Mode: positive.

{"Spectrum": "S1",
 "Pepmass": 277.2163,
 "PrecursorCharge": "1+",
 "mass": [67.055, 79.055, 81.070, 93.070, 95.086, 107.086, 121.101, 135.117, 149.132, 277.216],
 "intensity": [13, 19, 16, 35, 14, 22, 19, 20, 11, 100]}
The ion is C18H29O2+. (p = 1.00). It comes off at 8.0 min. CE 40.

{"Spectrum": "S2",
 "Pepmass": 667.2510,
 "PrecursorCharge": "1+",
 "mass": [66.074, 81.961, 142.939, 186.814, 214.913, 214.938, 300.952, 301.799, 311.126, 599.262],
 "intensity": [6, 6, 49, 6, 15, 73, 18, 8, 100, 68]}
Unknown. It comes off at 8.0 min. CE 40.

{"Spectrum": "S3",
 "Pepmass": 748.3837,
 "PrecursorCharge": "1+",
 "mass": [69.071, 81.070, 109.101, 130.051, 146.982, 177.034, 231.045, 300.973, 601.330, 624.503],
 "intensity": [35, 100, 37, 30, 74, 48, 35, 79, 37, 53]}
C37H53F3N7O4S+ fits the precursor and fragments; [M+H]+ of C37H52F3N7O4S. Structure not assigned. It comes off at 8.0 min. CE 40.

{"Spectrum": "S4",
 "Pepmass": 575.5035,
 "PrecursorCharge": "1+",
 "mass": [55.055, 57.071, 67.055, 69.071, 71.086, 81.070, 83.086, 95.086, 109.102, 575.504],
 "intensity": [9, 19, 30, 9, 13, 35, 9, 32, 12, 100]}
Assigned ions: 95.086 C7H11+, 81.070 C6H9+. C37H67O4+; most likely C37H68O5 as [M+H-H2O]+. No structure assigned. Class: Glycerolipids. (p = 0.94). It comes off at 7.9 min. CE 40.

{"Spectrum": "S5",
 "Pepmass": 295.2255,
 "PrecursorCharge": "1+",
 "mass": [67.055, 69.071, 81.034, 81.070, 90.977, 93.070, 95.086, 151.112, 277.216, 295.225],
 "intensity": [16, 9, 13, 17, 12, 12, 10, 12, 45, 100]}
The precursor loses H2O (water) to 277.216. [M+H]+ of FA 18:3;O, C18H30O3; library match, given at the level the spectrum supports. It comes off at 7.9 min. CE 40.

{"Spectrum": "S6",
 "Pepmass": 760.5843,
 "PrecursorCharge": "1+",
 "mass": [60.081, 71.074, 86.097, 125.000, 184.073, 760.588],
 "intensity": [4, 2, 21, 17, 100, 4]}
Peaks explained: 184.073 C5H15NO4P+, 125.000 C2H6O4P+, 86.097 C5H12N+. PC 34:1, C42H82NO8P, [M+H]+; phosphatidylcholine by its class-specific fragments. It comes off at 8.0 min. CE 40.

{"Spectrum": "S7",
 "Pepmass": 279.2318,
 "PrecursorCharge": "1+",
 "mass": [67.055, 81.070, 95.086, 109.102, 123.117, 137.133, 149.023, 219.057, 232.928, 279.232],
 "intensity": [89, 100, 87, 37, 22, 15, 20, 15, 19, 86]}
The ion is C18H31O2+. Class: Fatty Acyls. (p = 1.00). It comes off at 8.0 min. CE 40.

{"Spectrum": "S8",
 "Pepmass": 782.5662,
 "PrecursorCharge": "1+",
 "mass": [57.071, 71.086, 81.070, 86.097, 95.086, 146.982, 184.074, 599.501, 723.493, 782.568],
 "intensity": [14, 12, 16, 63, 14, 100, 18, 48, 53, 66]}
Fragment formulas: 723.493 C39H73NaO8P+, 599.501 C37H68NaO4+, 146.982 C2H5NaO4P+, 86.097 C5H12N+. Best ion formula, uncertain: C42H82NNaO8P+. Class: Glycerophospholipids. (p = 0.64). It comes off at 7.9 min. CE 40.

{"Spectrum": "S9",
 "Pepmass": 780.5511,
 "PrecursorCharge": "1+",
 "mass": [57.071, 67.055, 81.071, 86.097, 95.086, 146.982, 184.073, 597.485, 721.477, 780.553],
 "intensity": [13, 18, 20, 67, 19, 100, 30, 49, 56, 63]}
The ion is C42H80NNaO8P+. Class: Glycerophospholipids. (p = 0.96). It comes off at 7.9 min. CE 40.

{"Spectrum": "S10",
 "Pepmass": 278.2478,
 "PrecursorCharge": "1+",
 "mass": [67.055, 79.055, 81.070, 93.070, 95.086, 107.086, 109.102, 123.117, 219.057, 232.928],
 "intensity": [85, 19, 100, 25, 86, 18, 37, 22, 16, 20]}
The ion is C18H32NO+. (p = 0.98). It comes off at 8.0 min. CE 40.

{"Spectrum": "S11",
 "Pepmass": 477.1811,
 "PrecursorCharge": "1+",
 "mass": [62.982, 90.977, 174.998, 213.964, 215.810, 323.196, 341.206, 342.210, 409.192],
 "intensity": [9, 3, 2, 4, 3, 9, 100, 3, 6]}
No confident match or formula. It comes off at 7.9 min. CE 40.

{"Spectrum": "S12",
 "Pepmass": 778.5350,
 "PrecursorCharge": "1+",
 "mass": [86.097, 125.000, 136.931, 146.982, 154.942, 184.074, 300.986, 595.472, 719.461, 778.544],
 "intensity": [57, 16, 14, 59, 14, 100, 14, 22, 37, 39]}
The ion is C42H78NNaO8P+. Class: Glycerophospholipids. (p = 0.97). It comes off at 7.9 min. CE 40.

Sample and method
Sample origin: Triticum aestivum
Acquired on: Thermo Q Exactive HF-X Orbitrap
Sample: material: grain; extract: 80% methanol; strain: Zhoumai 22; method: positive polarity, C18; sample source: wheat grains; cultivar: ZM22
Study: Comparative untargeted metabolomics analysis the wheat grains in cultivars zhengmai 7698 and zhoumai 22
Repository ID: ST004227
